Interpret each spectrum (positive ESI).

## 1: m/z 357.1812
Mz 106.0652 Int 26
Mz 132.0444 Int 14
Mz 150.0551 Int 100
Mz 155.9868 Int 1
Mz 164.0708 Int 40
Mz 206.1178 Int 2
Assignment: C20H25N2O4+; most likely C20H24N2O4 as [M+H]+. No structure assigned. Class: Benzene and substituted derivatives. Elutes at 649 s.
Possible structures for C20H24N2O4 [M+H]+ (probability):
CCCCOC(=O)Nc1ccc(Cc2ccc(NC(=O)OC)cc2)cc1, p=17%
something else, p=83%
Assigned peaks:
106.0652: C7H8N+
132.0444: C8H6NO+
150.0551: C8H8NO2+
164.0708: C9H10NO2+ (loss of C11H15NO2)

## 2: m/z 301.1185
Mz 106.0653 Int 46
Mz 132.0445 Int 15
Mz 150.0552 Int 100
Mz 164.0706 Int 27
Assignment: C16H17N2O4+; most likely C16H16N2O4 as [M+H]+. No structure assigned. Class: Benzene and substituted derivatives. Elutes at 650 s.
Possible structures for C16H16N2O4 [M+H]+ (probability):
COC(=O)Nc1ccc(Cc2ccc(NC(=O)O)cc2)cc1 (in silico), p=12%
something else, p=88%
Assigned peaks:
106.0653: C7H8N+ (loss of C9H9NO4)
132.0445: C8H6NO+ (loss of C8H11NO3)
150.0552: C8H8NO2+ (loss of C8H9NO2)
164.0706: C9H10NO2+ (loss of C7H7NO2)

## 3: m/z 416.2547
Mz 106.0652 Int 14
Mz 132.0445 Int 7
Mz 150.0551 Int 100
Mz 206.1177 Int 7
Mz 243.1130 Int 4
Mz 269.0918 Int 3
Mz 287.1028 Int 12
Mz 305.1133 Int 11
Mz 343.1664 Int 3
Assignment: C23H34N3O4+; most likely C23H30N2O4 as [M+NH4]+. No structure assigned. Class: Benzene and substituted derivatives. Elutes at 681 s.
Possible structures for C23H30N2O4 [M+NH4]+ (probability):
CC(C)COC(=O)Nc1ccc(Cc2ccc(NC(=O)OCC(C)C)cc2)cc1, p=10%
CC(C)(C)OC(=O)Nc1ccc(Cc2ccc(NC(=O)OC(C)(C)C)cc2)cc1, p=9%
CCC(C)OC(=O)Nc1ccc(Cc2ccc(NC(=O)OC(C)CC)cc2)cc1, p=6%
CCCCOC(=O)Nc1ccc(Cc2ccc(NC(=O)OCCCC)cc2)cc1, p=5%
CC(C)(C)OC(=O)c1cc(Cc2ccc(N)c(C(=O)OC(C)(C)C)c2)ccc1N, p=3%
something else, p=67%
Assigned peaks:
106.0652: C7H8N+
132.0445: C8H6NO+
150.0551: C8H8NO2+
206.1177: C12H16NO2+
243.1130: C14H15N2O2+ (loss of C9H19NO2)
287.1028: C15H15N2O4+ (loss of C8H19N)

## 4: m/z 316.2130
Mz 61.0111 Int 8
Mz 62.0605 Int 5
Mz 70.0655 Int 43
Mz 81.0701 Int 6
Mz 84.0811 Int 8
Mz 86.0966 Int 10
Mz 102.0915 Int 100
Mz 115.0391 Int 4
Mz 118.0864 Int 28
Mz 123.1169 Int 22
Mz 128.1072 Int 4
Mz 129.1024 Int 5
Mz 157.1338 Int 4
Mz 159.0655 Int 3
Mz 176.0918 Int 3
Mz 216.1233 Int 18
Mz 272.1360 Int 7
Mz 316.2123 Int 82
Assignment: C16H30NO5+; most likely C16H29NO5 as [M+H]+. No structure assigned. Elutes at 40 s.
Possible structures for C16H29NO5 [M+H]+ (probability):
COC(=O)CCC(=O)OCCN1C(C)(C)CC(O)CC1(C)C, p=10%
CC1(C)CC(OC(=O)CCCC(=O)O)CC(C)(C)N1CCO (in silico), p=4%
COC(=O)CCC(=O)OC1CC(C)(C)N(CCO)C(C)(C)C1 (in silico), p=4%
something else, p=82%
Assigned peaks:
62.0605: C2H8NO+
70.0655: C4H8N+
81.0701: C6H9+
84.0811: C5H10N+
86.0966: C5H12N+
102.0915: C5H12NO+
118.0864: C5H12NO2+ (loss of C11H18O3)
123.1169: C9H15+ (loss of C7H15NO5)
216.1233: C10H18NO4+ (loss of C6H12O)
316.2123: precursor

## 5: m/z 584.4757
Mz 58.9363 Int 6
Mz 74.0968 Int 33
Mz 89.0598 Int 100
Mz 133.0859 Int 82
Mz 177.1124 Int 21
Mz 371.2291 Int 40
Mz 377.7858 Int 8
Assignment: Ion formula C30H66NO9+; adduct and structure open. Class: Organooxygen compounds. Elutes at 684 s.
Assigned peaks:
89.0598: C4H9O2+
133.0859: C6H13O3+
177.1124: C8H17O4+
371.2291: C16H35O9+

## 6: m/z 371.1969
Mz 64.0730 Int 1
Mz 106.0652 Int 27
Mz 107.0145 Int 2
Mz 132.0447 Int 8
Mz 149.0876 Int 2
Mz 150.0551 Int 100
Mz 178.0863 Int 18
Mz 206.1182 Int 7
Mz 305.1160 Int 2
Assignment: C21H27N2O4+; most likely C21H26N2O4 as [M+H]+. No structure assigned. Class: Benzene and substituted derivatives. Elutes at 661 s.
Possible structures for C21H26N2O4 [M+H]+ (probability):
ethyl 4-[3-(4-ethoxycarbonylanilino)propylamino]benzoate, CCOC(=O)c1ccc(NCCCNc2ccc(C(=O)OCC)cc2)cc1, p=26%
CCOC(=O)Nc1ccc(C(C)(C)c2ccc(NC(=O)OCC)cc2)cc1, p=5%
something else, p=69%
Assigned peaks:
106.0652: C7H8N+
132.0447: C8H6NO+
150.0551: C8H8NO2+
178.0863: C10H12NO2+ (loss of C11H15NO2)
206.1182: C12H16NO2+ (loss of C9H11NO2)

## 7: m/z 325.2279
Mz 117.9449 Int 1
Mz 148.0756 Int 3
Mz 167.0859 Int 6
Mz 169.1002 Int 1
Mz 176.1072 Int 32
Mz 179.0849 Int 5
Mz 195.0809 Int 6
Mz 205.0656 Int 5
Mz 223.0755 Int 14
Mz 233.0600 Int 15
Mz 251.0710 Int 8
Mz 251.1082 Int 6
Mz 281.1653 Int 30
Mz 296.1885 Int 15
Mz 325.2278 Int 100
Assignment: Ion formula C21H29N2O+; adduct and structure open. Elutes at 662 s.
Assigned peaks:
148.0756: C9H10NO+ (loss of C12H19N)
167.0859: C13H11+ (loss of C8H18N2O)
176.1072: C11H14NO+ (loss of C10H15N)
179.0849: C14H11+ (loss of C7H18N2O)
195.0809: C14H11O+ (loss of C7H18N2)
281.1653: C18H21N2O+ (loss of C3H8)
296.1885: C19H24N2O+•
325.2278: precursor

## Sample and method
Acquired on: Q Exactive
Preparation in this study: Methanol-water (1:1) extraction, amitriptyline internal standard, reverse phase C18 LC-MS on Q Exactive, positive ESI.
Run type: medium control
Method: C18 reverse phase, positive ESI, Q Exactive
Time: 6 h
Setting: anaerobic
Medium: diluted BHI
Treatment: IQ
Extract: methanol-water (1:1)
Project: Bacteroides thetaiotaomicron
